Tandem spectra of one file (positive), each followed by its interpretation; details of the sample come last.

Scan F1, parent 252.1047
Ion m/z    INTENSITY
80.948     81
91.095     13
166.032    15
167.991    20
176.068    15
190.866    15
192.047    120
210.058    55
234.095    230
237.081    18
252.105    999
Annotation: Ion C13H18NO2S+, likely [M+H]+ of C13H17NO2S; structure open. (p = 0.93). Elutes at 3.5 min.
Peak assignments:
  166.032 C8H8NOS+ loss of C5H10O
  192.047 C10H10NOS+ loss of C3H8O
  210.058 C10H12NO2S+ loss of C3H6
  234.095 C13H16NOS+ loss of H2O
  252.105 C13H18NO2S+ precursor

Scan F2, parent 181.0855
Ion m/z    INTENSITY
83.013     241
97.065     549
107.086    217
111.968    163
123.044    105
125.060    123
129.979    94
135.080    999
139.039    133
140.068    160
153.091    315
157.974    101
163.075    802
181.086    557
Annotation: Composition C10H13O3+; not identified further. (p = 0.99). Elutes at 3.5 min.
Peak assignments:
  83.013 C4H3O2+ loss of C6H10O
  97.065 C6H9O+ loss of C4H4O2
  107.086 C8H11+ loss of C2H2O3
  123.044 C7H7O2+ loss of C3H6O
  125.060 C7H9O2+ loss of C3H4O
  135.080 C9H11O+ loss of CH2O2
  139.039 C7H7O3+ loss of C3H6
  153.091 C9H13O2+ loss of CO
  163.075 C10H11O2+ loss of H2O
  181.086 C10H13O3+ precursor

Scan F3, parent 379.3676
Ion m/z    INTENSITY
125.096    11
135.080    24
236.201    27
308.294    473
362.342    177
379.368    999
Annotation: Tentative composition C24H47N2O+. (p = 0.85). Elutes at 4.1 min.
Peak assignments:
  135.080 C9H11O+
  236.201 C15H26NO+
  308.294 C20H38NO+ loss of C4H9N
  362.342 C24H44NO+ loss of NH3
  379.368 C24H47N2O+ precursor

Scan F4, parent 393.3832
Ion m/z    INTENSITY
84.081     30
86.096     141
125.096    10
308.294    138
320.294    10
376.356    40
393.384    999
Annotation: Composition C25H49N2O+; not identified further. (p = 0.96). Elutes at 4.2 min.
Peak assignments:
  84.081 C5H10N+
  86.096 C5H12N+
  125.096 C8H13O+
  308.294 C20H38NO+ loss of C5H11N
  320.294 C21H38NO+ loss of C4H11N
  376.356 C25H46NO+ loss of NH3
  393.384 C25H49N2O+ precursor

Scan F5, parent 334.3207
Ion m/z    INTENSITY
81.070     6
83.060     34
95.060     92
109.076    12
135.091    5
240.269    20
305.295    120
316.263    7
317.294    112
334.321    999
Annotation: Composition C21H40N3+; not identified further. (p = 0.98). Elutes at 4.3 min.
Peak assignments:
  81.070 C6H9+
  83.060 C4H7N2+
  95.060 C5H7N2+
  109.076 C6H9N2+
  135.091 C8H11N2+
  240.269 C16H34N+ loss of C5H6N2
  305.295 C20H37N2+ loss of CH3N
  317.294 C21H37N2+ loss of NH3
  334.321 C21H40N3+ precursor

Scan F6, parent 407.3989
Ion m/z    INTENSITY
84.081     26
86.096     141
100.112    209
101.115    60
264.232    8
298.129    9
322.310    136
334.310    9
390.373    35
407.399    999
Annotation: Composition C26H51N2O+; not identified further. (p = 0.94). Elutes at 4.4 min.
Peak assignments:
  84.081 C5H10N+
  86.096 C5H12N+
  100.112 C6H14N+
  322.310 C21H40NO+ loss of C5H11N
  334.310 C22H40NO+ loss of C4H11N
  390.373 C26H48NO+ loss of NH3
  407.399 C26H51N2O+ precursor

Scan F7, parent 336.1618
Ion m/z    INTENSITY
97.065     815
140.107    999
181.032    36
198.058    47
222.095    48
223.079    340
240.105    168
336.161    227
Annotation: Ion C18H26NO3S+, likely [M+H]+ of C18H25NO3S; structure open. (p = 0.82). Elutes at 4.6 min.
Peak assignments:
  97.065 C6H9O+
  140.107 C8H14NO+
  198.058 C9H12NO2S+
  222.095 C12H16NOS+
  223.079 C12H15O2S+
  240.105 C12H18NO2S+ loss of C6H8O
  336.161 C18H26NO3S+ precursor

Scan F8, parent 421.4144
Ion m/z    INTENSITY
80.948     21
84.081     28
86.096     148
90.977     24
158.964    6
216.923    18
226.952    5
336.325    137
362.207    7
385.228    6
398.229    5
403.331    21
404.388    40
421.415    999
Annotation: Composition C27H53N2O+; not identified further. (p = 0.97). Elutes at 4.7 min.
Peak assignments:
  84.081 C5H10N+
  86.096 C5H12N+
  336.325 C22H42NO+ loss of C5H11N
  404.388 C27H50NO+ loss of NH3
  421.415 C27H53N2O+ precursor

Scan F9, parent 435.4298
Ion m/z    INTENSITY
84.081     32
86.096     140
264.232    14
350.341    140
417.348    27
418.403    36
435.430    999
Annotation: Tentative composition C28H55N2O+. (p = 0.85). Elutes at 4.9 min.
Peak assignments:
  84.081 C5H10N+
  86.096 C5H12N+
  264.232 C17H30NO+
  350.341 C23H44NO+ loss of C5H11N
  418.403 C28H52NO+ loss of NH3
  435.430 C28H55N2O+ precursor

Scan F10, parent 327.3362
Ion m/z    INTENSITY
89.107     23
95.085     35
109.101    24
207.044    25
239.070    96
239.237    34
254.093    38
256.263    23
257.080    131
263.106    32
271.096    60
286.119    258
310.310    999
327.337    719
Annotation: Ion C20H43N2O+, likely [M+H]+ of C20H42N2O; structure open. (p = 1.00). Elutes at 4.9 min.
Peak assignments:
  310.310 C20H40NO+ loss of NH3
  327.337 C20H43N2O+ precursor
Possible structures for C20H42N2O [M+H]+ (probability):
  0.30 palmitoylputrescine, CCCCCCCCCCCCCCCC(=O)NCCCCN
  0.70 none of these

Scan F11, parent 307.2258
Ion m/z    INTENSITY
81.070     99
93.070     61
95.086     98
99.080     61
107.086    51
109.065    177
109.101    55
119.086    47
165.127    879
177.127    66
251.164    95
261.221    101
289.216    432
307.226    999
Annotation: Composition C19H31O3+; not identified further. (p = 1.00). Elutes at 5.0 min.
Peak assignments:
  81.070 C6H9+
  93.070 C7H9+
  95.086 C7H11+
  99.080 C6H11O+
  107.086 C8H11+
  109.065 C7H9O+
  109.101 C8H13+
  119.086 C9H11+
  165.127 C11H17O+
  177.127 C12H17O+
  251.164 C15H23O3+ loss of C4H8
  261.221 C18H29O+ loss of CH2O2
  289.216 C19H29O2+ loss of H2O
  307.226 C19H31O3+ precursor

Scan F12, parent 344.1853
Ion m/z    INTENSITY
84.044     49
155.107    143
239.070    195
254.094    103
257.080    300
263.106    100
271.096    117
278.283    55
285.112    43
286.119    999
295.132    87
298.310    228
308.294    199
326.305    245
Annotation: Ion C20H26NO4+, likely [M+NH4]+ of C20H22O4; structure open. (p = 0.95). Elutes at 5.0 min.
Peak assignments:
  155.107 C9H15O2+
  254.094 C16H14O3+•
  257.080 C15H13O4+ loss of C5H13N
  263.106 C18H15O2+ loss of C2H11NO2
  271.096 C16H15O4+ loss of C4H11N
  285.112 C17H17O4+ loss of C3H9N
  286.119 C17H18O4+•
  295.132 C19H19O3+ loss of CH7NO
Possible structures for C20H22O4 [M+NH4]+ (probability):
  0.49 Dehydrodieugenol, C=CCc1cc(OC)c(O)c(-c2cc(CC=C)cc(OC)c2O)c1
  0.05 C=CCc1cc(OC)c(O)cc1-c1cc(O)c(OC)cc1CC=C
  0.05 C=CCc1cc(OC)c(O)c(-c2cc(CC=C)c(O)c(OC)c2)c1
  0.03 C=CCc1cc(O)c(O)c(-c2cc(CC=C)cc(OC)c2OC)c1
  0.03 C=CCc1cc(-c2cc(CC=C)c(O)c(OC)c2)cc(OC)c1O
  0.35 none of these

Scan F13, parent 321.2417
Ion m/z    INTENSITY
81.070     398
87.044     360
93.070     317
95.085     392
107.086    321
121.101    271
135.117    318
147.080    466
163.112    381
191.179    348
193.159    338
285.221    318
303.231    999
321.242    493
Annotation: Composition C20H33O3+; not identified further. (p = 0.99). Elutes at 5.0 min.
Peak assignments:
  81.070 C6H9+
  87.044 C4H7O2+
  93.070 C7H9+
  95.085 C7H11+
  107.086 C8H11+
  121.101 C9H13+
  135.117 C10H15+
  147.080 C10H11O+
  163.112 C11H15O+
  191.179 C14H23+
  193.159 C13H21O+
  285.221 C20H29O+ loss of 2 H2O
  303.231 C20H31O2+ loss of H2O
  321.242 C20H33O3+ precursor

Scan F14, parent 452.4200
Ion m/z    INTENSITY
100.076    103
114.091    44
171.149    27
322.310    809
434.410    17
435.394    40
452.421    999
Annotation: Ion C27H54N3O2+, likely [M+H]+ of C27H53N3O2; structure open. (p = 0.99). Elutes at 5.1 min.
Peak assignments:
  100.076 C5H10NO+
  114.091 C6H12NO+
  322.310 C21H40NO+
  435.394 C27H51N2O2+ loss of NH3
  452.421 C27H54N3O2+ precursor

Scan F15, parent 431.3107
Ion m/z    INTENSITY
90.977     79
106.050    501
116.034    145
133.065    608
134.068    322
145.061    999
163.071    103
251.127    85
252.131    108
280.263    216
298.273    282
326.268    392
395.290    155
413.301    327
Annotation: Ion C22H43N2O6+, likely [M+H]+ of C22H42N2O6; structure open. (p = 0.97). Elutes at 5.1 min.
Peak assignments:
  106.050 C3H8NO3+
  116.034 C4H6NO3+
  133.065 C9H9O+
  145.061 C5H9N2O3+
  163.071 C5H11N2O4+
  280.263 C18H34NO+
  298.273 C18H36NO2+
  326.268 C19H36NO3+
  395.290 C22H39N2O4+ loss of 2 H2O
  413.301 C22H41N2O5+ loss of H2O
Possible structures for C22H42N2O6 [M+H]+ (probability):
  0.30 N-3-hydroxy-13-methyl-hexadecanoyl glycyl-serine, CC(C)CCCCCCCCCCCC(O)CC(=O)NCC(=O)NC(CO)C(=O)O
  0.03 CCCCCCCCCCCCCCC(O)CC(=O)NCC(=O)NC(CO)C(=O)O (in silico)
  0.03 CCCC(C)CCCCCCCCCC(O)CC(=O)NCC(=O)NC(CO)C(=O)O
  0.64 none of these

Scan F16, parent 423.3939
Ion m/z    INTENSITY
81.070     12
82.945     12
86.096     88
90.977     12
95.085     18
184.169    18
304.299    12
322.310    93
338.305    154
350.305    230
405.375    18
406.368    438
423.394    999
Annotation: Tentative composition C26H51N2O2+. (p = 0.87). Elutes at 5.2 min.
Peak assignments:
  86.096 C5H12N+
  95.085 C7H11+
  184.169 C11H22NO+
  322.310 C21H40NO+
  338.305 C21H40NO2+ loss of C5H11N
  350.305 C22H40NO2+ loss of C4H11N
  406.368 C26H48NO2+ loss of NH3
  423.394 C26H51N2O2+ precursor

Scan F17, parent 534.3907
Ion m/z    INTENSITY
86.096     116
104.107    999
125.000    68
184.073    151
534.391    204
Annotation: Composition C28H57NO6P+; not identified further. Likely class: Glycerophospholipids. (p = 0.99). Elutes at 5.4 min.
Peak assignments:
  86.096 C5H12N+
  104.107 C5H14NO+
  125.000 C2H6O4P+
  184.073 C5H15NO4P+
  534.391 C28H57NO6P+ precursor

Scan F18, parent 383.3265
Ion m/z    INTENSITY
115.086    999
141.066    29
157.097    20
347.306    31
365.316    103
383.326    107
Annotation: Ion C22H43N2O3+, likely [M+H]+ of C22H42N2O3; structure open. Likely class: Carboxylic acids and derivatives. (p = 0.94). Elutes at 5.5 min.
Peak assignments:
  115.086 C5H11N2O+
  365.316 C22H41N2O2+ loss of H2O
  383.326 C22H43N2O3+ precursor
Possible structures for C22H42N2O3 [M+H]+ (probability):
  0.22 CCCCCCCCCCCCCCC(O)CC(=O)NC1CCCNC1=O (in silico)
  0.78 none of these

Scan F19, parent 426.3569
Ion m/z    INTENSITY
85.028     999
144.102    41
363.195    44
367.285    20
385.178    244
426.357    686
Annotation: Lipid: CAR 18:1 (C25H47NO4, [M+H]+). Elutes at 5.6 min.
Peak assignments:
  85.028 C4H5O2+
  144.102 C7H14NO2+
  426.357 C25H48NO4+ precursor

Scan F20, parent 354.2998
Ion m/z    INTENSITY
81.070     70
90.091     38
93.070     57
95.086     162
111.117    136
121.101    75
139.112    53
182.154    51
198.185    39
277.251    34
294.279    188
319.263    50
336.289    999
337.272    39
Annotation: Ion C21H40NO3+, likely [M+H]+ of C21H39NO3; structure open. (p = 0.92). Elutes at 6.1 min.
Peak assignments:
  81.070 C6H9+
  93.070 C7H9+
  95.086 C7H11+
  111.117 C8H15+
  121.101 C9H13+
  139.112 C9H15O+
  182.154 C11H20NO+
  294.279 C19H36NO+ loss of C2H4O2
  319.263 C21H35O2+ loss of H2O + NH3
  336.289 C21H38NO2+ loss of H2O

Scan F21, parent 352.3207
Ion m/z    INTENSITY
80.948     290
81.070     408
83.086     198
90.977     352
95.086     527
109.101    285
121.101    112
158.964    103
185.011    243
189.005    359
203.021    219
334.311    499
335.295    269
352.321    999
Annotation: Ion C22H42NO2+, likely [M+H]+ of C22H41NO2; structure open. (p = 0.92). Elutes at 6.2 min.
Peak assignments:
  81.070 C6H9+
  83.086 C6H11+
  95.086 C7H11+
  109.101 C8H13+
  121.101 C9H13+
  334.311 C22H40NO+ loss of H2O
  335.295 C22H39O2+ loss of NH3
  352.321 C22H42NO2+ precursor

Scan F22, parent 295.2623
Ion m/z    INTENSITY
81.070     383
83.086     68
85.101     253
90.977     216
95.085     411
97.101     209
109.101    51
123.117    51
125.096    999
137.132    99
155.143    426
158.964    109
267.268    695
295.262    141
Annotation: Composition C19H35O2+; not identified further. (p = 0.93). Elutes at 6.2 min.
Peak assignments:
  81.070 C6H9+
  83.086 C6H11+
  85.101 C6H13+
  95.085 C7H11+
  97.101 C7H13+
  109.101 C8H13+
  123.117 C9H15+
  125.096 C8H13O+
  137.132 C10H17+
  155.143 C10H19O+
  267.268 C18H35O+ loss of CO
  295.262 C19H35O2+ precursor
Possible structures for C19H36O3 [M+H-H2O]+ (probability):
  0.07 5-oxononadecanoic acid, CCCCCCCCCCCCCCC(=O)CCCC(=O)O
  0.05 10-oxo-nonadecanoic acid, CCCCCCCCCC(=O)CCCCCCCCC(=O)O
  0.88 none of these

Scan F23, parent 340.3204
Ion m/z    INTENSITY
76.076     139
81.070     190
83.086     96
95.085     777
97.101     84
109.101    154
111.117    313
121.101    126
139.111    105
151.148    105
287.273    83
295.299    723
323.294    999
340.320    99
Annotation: Ion C21H42NO2+, likely [M+H]+ of C21H41NO2; structure open. (p = 0.82). Elutes at 6.4 min.
Peak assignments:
  76.076 C3H10NO+
  81.070 C6H9+
  83.086 C6H11+
  95.085 C7H11+
  97.101 C7H13+
  109.101 C8H13+
  111.117 C8H15+
  121.101 C9H13+
  139.111 C9H15O+
  151.148 C11H19+
  287.273 C21H35+ loss of 2 H2O + NH3
  295.299 C20H39O+ loss of CH3NO
  323.294 C21H39O2+ loss of NH3
  340.320 C21H42NO2+ precursor

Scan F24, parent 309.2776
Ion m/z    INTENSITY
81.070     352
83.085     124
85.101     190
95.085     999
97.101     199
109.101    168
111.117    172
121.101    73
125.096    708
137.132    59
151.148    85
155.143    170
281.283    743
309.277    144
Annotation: Composition C20H37O2+; not identified further. (p = 1.00). Elutes at 6.4 min.
Peak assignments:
  81.070 C6H9+
  83.085 C6H11+
  85.101 C6H13+
  95.085 C7H11+
  97.101 C7H13+
  109.101 C8H13+
  111.117 C8H15+
  121.101 C9H13+
  125.096 C8H13O+
  137.132 C10H17+
  151.148 C11H19+
  155.143 C10H19O+
  281.283 C19H37O+ loss of CO
  309.277 C20H37O2+ precursor

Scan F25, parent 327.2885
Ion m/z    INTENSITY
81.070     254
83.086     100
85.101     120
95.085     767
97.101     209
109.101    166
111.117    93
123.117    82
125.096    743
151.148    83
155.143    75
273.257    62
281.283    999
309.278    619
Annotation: Composition C20H39O3+; not identified further. (p = 1.00). Elutes at 6.5 min.
Peak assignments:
  81.070 C6H9+
  83.086 C6H11+
  85.101 C6H13+
  95.085 C7H11+
  97.101 C7H13+
  109.101 C8H13+
  111.117 C8H15+
  123.117 C9H15+
  125.096 C8H13O+
  151.148 C11H19+
  155.143 C10H19O+
  273.257 C20H33+ loss of 3 H2O
  281.283 C19H37O+ loss of CH2O2
  309.278 C20H37O2+ loss of H2O

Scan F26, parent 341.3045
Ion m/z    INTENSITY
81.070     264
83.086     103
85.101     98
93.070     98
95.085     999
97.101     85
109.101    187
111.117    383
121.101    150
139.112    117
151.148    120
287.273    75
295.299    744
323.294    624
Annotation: Composition C21H41O3+; not identified further. (p = 1.00). Elutes at 6.6 min.
Peak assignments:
  81.070 C6H9+
  83.086 C6H11+
  85.101 C6H13+
  93.070 C7H9+
  95.085 C7H11+
  97.101 C7H13+
  109.101 C8H13+
  111.117 C8H15+
  121.101 C9H13+
  139.112 C9H15O+
  151.148 C11H19+
  287.273 C21H35+ loss of 3 H2O
  295.299 C20H39O+ loss of CH2O2
  323.294 C21H39O2+ loss of H2O

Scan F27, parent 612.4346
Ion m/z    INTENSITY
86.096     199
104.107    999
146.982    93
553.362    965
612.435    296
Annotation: Composition C32H64NNaO6P+; not identified further. Another ion of the same compound would help confirm this. (p = 0.96). Elutes at 6.7 min.
Peak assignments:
  86.096 C5H12N+
  104.107 C5H14NO+
  146.982 C2H5NaO4P+
  553.362 C29H55NaO6P+ loss of C3H9N
  612.435 C32H64NNaO6P+ precursor

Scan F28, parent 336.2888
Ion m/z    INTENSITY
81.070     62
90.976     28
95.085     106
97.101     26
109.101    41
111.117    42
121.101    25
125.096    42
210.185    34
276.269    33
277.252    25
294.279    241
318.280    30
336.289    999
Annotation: Ion C21H38NO2+, likely [M+H]+ of C21H37NO2; structure open. (p = 0.70). Elutes at 6.7 min.
Peak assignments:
  81.070 C6H9+
  95.085 C7H11+
  97.101 C7H13+
  109.101 C8H13+
  111.117 C8H15+
  121.101 C9H13+
  125.096 C8H13O+
  210.185 C13H24NO+
  276.269 C19H34N+ loss of C2H4O2
  277.252 C19H33O+ loss of C2H5NO
  294.279 C19H36NO+ loss of C2H2O
  318.280 C21H36NO+ loss of H2O
  336.289 C21H38NO2+ precursor
Possible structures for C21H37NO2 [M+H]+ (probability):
  0.10 CC(=O)NCCCCCCCCCCCCCC1=CCCCC1=O (in silico)
  0.90 none of these

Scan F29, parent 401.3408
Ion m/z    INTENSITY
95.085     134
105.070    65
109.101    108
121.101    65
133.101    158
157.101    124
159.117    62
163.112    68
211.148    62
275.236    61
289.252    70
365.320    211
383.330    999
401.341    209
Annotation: Ion C27H45O2+, likely [M+H]+ of C27H44O2; structure open. (p = 0.94). Elutes at 6.8 min.
Peak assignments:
  95.085 C7H11+
  105.070 C8H9+
  109.101 C8H13+
  121.101 C9H13+
  133.101 C10H13+
  157.101 C12H13+
  159.117 C12H15+
  163.112 C11H15O+
  211.148 C16H19+
  275.236 C19H31O+
  289.252 C20H33O+
  365.320 C27H41+ loss of 2 H2O
  383.330 C27H43O+ loss of H2O
  401.341 C27H45O2+ precursor
Possible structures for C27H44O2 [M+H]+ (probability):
  0.05 cholesta-5,7-dien-3beta,25-diol, CC(CCCC(C)(C)O)C1CCC2C3=CC=C4CC(O)CCC4(C)C3CCC21C
  0.04 alfacalcidol, C=C1C(=CC=C2CCCC3(C)C2CCC3C(C)CCCC(C)C)CC(O)CC1O
  0.04 CC(C)CCCC(C)C1CCC2C3=C(C(=O)CC21C)C1(C)CCC(O)CC1CC3
  0.87 none of these

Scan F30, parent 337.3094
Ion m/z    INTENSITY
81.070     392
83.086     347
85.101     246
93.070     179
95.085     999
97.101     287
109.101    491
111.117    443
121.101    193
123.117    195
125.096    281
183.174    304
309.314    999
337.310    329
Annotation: Composition C22H41O2+; not identified further. (p = 0.99). Elutes at 6.9 min.
Peak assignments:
  81.070 C6H9+
  83.086 C6H11+
  85.101 C6H13+
  93.070 C7H9+
  95.085 C7H11+
  97.101 C7H13+
  109.101 C8H13+
  111.117 C8H15+
  121.101 C9H13+
  123.117 C9H15+
  125.096 C8H13O+
  183.174 C12H23O+
  309.314 C21H41O+ loss of CO
  337.310 C22H41O2+ precursor

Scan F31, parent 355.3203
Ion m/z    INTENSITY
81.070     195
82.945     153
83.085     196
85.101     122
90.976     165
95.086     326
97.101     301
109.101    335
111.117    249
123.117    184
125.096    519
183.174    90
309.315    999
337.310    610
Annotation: Composition C22H43O3+; not identified further. (p = 1.00). Elutes at 6.9 min.
Peak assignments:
  81.070 C6H9+
  83.085 C6H11+
  85.101 C6H13+
  95.086 C7H11+
  97.101 C7H13+
  109.101 C8H13+
  111.117 C8H15+
  123.117 C9H15+
  125.096 C8H13O+
  183.174 C12H23O+
  309.315 C21H41O+ loss of CH2O2
  337.310 C22H41O2+ loss of H2O

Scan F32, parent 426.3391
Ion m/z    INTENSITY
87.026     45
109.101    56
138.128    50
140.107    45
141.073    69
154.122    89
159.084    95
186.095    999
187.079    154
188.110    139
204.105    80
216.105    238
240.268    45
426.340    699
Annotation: C25H48NO2S+ fits the precursor and fragments; [M+H]+ of C25H47NO2S. Structure not assigned. Elutes at 7.0 min.
Peak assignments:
  87.026 C4H7S+
  109.101 C8H13+
  138.128 C9H16N+
  140.107 C8H14NO+
  141.073 C8H13S+
  154.122 C9H16NO+
  159.084 C8H15OS+
  186.095 C9H16NOS+
  187.079 C9H15O2S+
  188.110 C9H18NOS+
  204.105 C9H18NO2S+
  216.105 C10H18NO2S+
  240.268 C16H34N+
  426.340 C25H48NO2S+ precursor

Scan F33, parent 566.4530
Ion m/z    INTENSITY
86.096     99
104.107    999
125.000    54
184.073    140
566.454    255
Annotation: Composition C30H65NO6P+; not identified further. Likely class: Glycerophospholipids. (p = 1.00). Elutes at 7.1 min.
Peak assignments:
  86.096 C5H12N+
  104.107 C5H14NO+
  125.000 C2H6O4P+
  184.073 C5H15NO4P+
  566.454 C30H65NO6P+ precursor

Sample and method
Organism: Homo sapiens
MS platform: Q Exactive
Material: tooth powder
Clinical group: no disease reported
Extract: methanol-water (1:1)
Method: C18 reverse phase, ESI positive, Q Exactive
Dataset: phase2 1000 teeth
